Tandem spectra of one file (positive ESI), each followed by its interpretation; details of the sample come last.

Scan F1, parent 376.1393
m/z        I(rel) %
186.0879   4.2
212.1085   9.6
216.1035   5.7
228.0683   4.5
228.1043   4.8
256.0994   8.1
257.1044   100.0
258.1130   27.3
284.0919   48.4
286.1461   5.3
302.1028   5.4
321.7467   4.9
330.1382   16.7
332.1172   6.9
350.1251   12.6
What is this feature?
Composition C19H22NO7+; not identified further. Retention time: 170 s.

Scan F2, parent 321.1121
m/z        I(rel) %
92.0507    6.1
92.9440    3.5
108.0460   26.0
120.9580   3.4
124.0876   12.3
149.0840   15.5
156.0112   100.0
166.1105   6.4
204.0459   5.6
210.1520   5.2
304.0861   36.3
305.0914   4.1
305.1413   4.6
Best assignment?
Assigned ions: 304.0861 C13H14N5O2S+, 156.0112 C6H6NO2S+, 124.0876 C6H10N3+, 92.0507 C6H6N+. C13H17N6O2S+; most likely C13H16N6O2S as [M+H]+. No structure assigned. Retention time: 182 s.
Possible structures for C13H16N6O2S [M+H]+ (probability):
- Cc1cc(C)nc(NC(N)=NS(=O)(=O)c2ccc(N)cc2)n1 (in silico): 0.23
- none of these: 0.77

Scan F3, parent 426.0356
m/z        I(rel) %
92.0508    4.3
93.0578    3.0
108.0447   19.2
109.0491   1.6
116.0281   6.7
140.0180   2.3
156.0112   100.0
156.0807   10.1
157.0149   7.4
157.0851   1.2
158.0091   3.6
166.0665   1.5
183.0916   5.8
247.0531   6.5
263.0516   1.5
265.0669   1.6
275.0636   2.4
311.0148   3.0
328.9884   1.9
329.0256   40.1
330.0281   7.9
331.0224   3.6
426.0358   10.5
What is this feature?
Fragments: 156.0807 C11H10N+, 156.0112 C6H6NO2S+, 116.0281 C3H6N3S+, 108.0447 C6H6NO+. C15H16N5O4S3+; most likely C15H15N5O4S3 as [M+H]+. No structure assigned. Retention time: 197 s.
Possible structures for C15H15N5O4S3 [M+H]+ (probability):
- Cc1nnc(NS(=O)(=O)c2ccc(NS(=O)(=O)c3ccc(N)cc3)cc2)s1 (in silico): 0.22
- none of these: 0.78

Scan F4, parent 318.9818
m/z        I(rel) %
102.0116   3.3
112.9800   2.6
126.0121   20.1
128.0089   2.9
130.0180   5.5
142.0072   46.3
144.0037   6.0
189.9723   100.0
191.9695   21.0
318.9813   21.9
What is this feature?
C10H9Cl2N4O2S+; most likely C10H8Cl2N4O2S as [M+H]+. No structure assigned. Likely class: Benzene and substituted derivatives. Retention time: 199 s.
Possible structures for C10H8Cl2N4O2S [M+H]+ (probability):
- Nc1ccc(S(=O)(=O)Nc2ccc(Cl)nn2)cc1Cl (in silico): 0.15
- Nc1ccc(S(=O)(=O)Nc2cncc(Cl)n2)cc1Cl (in silico): 0.05
- none of these: 0.80

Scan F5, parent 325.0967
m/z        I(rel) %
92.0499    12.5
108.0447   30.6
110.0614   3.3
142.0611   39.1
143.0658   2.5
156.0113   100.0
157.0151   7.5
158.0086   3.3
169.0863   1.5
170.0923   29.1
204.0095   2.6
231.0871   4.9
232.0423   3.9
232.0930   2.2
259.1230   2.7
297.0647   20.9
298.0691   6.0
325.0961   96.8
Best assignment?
C13H17N4O4S+; most likely C13H16N4O4S as [M+H]+. No structure assigned. Likely class: Benzene and substituted derivatives. Retention time: 217 s.
Possible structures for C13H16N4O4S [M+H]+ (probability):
- CCOc1nc(NS(=O)(=O)c2ccc(N)cc2)cc(OC)n1 (in silico): 0.09
- CCOc1cc(NS(=O)(=O)c2ccc(N)cc2)nc(OC)n1 (in silico): 0.05
- CCOc1cc(OC)nc(NS(=O)(=O)c2ccc(N)cc2)n1 (in silico): 0.03
- none of these: 0.83

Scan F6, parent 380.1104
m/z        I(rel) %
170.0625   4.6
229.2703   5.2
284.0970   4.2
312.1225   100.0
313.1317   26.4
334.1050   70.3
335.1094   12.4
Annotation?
Composition C19H19NNaO6+; not identified further. Another ion of the same compound would help confirm this. Retention time: 223 s.

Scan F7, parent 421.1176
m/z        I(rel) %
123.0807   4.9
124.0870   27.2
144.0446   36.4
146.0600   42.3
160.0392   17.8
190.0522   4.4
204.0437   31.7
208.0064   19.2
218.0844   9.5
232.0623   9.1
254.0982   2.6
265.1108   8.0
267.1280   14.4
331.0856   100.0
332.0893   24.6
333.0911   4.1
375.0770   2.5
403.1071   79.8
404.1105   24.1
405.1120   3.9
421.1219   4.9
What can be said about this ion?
Best formula C16H14F2N8O4 as [M+H]+; not identified further. Retention time: 224 s.

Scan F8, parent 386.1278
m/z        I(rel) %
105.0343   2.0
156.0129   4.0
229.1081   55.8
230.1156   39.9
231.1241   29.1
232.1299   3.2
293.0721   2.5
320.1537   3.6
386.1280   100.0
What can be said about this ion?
Fragment formulas: 231.1241 C12H15N4O+, 229.1081 C12H13N4O+. C18H20N5O3S+; most likely C18H19N5O3S as [M+H]+. No structure assigned. Retention time: 240 s.
Possible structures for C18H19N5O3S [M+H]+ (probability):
- Nc1ccc(S(=O)(=O)Nc2nc3ccccc3nc2N2CCOCC2)cc1: 0.11
- none of these: 0.89

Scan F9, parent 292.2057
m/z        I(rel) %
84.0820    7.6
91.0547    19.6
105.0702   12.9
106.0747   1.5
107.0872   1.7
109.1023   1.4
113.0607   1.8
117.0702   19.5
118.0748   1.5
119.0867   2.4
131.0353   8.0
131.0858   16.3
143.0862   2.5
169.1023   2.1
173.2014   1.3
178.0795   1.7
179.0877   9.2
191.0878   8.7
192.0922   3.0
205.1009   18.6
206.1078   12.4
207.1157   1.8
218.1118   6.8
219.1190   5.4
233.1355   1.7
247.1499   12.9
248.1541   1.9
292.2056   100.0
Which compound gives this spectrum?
Composition C21H26N+; not identified further. Retention time: 242 s.

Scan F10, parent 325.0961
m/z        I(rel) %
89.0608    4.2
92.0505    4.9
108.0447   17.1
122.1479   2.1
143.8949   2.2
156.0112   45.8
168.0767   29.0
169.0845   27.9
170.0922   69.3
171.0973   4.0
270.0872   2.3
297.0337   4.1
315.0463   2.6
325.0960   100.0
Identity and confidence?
C13H17N4O4S+; most likely C13H16N4O4S as [M+H]+. No structure assigned. Retention time: 247 s.
Possible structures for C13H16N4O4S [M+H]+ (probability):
- COc1cc(N(C)S(=O)(=O)c2ccc(N)cc2)nc(OC)n1: 0.24
- COc1cc(OC)nc(N(C)S(=O)(=O)c2ccc(N)cc2)n1: 0.06
- none of these: 0.70

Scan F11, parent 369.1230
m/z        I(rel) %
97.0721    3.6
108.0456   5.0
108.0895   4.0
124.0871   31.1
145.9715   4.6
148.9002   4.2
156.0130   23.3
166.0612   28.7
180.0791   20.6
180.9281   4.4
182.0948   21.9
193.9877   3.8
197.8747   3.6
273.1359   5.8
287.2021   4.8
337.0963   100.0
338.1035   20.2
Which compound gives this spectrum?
C15H21N4O5S+; most likely C15H20N4O5S as [M+H]+. No structure assigned. Likely class: Benzene and substituted derivatives. Retention time: 256 s.

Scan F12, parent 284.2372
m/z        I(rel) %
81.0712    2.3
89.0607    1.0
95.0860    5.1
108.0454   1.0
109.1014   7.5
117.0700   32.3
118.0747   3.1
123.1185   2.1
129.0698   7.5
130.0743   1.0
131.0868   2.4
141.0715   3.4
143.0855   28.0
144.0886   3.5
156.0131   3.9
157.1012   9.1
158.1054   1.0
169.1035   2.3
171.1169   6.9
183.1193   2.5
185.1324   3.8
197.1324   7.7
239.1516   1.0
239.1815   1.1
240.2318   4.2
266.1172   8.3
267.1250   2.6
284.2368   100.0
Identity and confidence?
Peaks explained: 143.0855 C11H11+, 117.0700 C9H9+. Composition C20H30N+; not identified further. Retention time: 268 s.

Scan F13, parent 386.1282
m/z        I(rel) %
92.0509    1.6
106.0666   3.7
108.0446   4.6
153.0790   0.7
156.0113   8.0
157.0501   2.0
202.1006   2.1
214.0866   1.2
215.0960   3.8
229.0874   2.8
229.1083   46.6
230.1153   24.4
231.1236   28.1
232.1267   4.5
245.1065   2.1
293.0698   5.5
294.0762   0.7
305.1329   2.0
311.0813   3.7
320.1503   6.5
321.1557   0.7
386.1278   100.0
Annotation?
Assigned ions: 320.1503 C18H18N5O+, 231.1236 C12H15N4O+, 229.1083 C12H13N4O+, 156.0113 C6H6NO2S+. C18H20N5O3S+; most likely C18H19N5O3S as [M+H]+. No structure assigned. Likely class: Benzene and substituted derivatives. Retention time: 276 s.
Possible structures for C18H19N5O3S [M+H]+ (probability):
- Nc1ccc(S(=O)(=O)Nc2nc3ccccc3nc2N2CCOCC2)cc1: 0.11
- none of these: 0.89

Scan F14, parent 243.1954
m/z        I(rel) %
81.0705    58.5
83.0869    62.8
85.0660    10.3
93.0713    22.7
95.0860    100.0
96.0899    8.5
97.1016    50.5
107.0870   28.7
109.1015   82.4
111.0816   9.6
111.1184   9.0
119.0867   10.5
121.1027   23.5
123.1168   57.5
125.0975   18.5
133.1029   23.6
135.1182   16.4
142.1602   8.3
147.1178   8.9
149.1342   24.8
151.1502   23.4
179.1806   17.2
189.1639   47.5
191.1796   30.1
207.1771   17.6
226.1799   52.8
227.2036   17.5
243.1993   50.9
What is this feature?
C14H27O3+; most likely C14H26O3 as [M+H]+. No structure assigned. Retention time: 293 s.
Possible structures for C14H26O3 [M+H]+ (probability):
- 13-keto myristic acid, CC(=O)CCCCCCCCCCCC(=O)O: 0.10
- none of these: 0.90

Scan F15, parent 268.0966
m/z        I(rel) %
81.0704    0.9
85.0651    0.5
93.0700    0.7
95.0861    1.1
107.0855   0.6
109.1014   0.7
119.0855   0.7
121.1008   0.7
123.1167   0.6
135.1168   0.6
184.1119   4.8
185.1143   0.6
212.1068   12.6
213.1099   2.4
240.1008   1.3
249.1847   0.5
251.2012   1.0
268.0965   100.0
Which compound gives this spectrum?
Composition C16H14NO3+; not identified further. Likely class: Coumarins and derivatives. Retention time: 297 s.

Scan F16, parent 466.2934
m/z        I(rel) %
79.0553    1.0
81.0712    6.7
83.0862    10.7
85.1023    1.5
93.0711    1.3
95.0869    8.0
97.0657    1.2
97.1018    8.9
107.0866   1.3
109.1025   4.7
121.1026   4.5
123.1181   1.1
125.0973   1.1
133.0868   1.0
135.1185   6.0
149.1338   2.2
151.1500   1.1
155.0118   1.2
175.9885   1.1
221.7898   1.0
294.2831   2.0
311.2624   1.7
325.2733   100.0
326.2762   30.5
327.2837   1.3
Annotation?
Peaks explained: 97.1018 C7H13+, 83.0862 C6H11+. lysophosphatidylethanolamine; LPE 17:1; C22H44NO7P; [M+H]+. Retention time: 305 s.

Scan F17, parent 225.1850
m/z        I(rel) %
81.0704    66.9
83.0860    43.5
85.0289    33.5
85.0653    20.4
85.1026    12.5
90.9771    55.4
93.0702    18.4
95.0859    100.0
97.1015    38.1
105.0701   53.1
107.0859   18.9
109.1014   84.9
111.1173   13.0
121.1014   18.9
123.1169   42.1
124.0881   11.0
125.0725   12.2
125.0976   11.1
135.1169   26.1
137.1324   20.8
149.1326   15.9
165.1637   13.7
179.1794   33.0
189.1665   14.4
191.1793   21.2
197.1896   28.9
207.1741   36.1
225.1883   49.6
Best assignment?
Composition C14H25O2+; not identified further. Retention time: 313 s.

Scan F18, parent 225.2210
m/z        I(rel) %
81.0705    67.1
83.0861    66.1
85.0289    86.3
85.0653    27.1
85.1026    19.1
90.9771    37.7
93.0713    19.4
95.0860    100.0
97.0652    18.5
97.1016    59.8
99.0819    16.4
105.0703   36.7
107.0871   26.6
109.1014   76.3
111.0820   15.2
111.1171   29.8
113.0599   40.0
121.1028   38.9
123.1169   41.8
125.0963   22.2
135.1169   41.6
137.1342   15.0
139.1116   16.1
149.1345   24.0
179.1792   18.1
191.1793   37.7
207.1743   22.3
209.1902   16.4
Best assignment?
Main product ions: 109.1014 C8H13+, 95.0860 C7H11+. Composition C15H29O+; not identified further. Retention time: 315 s.

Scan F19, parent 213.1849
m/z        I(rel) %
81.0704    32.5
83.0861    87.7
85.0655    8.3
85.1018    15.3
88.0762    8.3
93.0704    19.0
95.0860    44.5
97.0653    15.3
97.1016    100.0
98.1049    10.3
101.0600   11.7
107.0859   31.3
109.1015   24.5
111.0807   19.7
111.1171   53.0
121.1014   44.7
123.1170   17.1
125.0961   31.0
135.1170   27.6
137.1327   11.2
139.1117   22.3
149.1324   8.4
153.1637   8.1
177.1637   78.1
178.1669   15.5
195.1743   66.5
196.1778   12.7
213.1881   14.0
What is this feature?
[M+H]+ of delta-Tridecalactone (C13H24O2); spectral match. CCCCCCCCC1CCCC(=O)O1. Retention time: 319 s.

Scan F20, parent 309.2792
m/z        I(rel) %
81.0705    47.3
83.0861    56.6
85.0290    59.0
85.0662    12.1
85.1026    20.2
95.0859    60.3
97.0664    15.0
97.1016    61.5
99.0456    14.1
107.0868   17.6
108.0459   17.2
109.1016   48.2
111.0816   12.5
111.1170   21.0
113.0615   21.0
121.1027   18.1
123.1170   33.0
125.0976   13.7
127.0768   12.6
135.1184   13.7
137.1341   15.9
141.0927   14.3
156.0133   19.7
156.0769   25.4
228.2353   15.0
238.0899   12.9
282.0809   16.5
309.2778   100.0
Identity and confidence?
Composition C20H37O2+; not identified further. Retention time: 352 s.

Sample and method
Acquired on: Orbitrap (Q-Exactive)
Preparation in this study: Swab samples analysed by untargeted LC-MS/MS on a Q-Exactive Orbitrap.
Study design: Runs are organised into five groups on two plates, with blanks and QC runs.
Run type: pooled QC
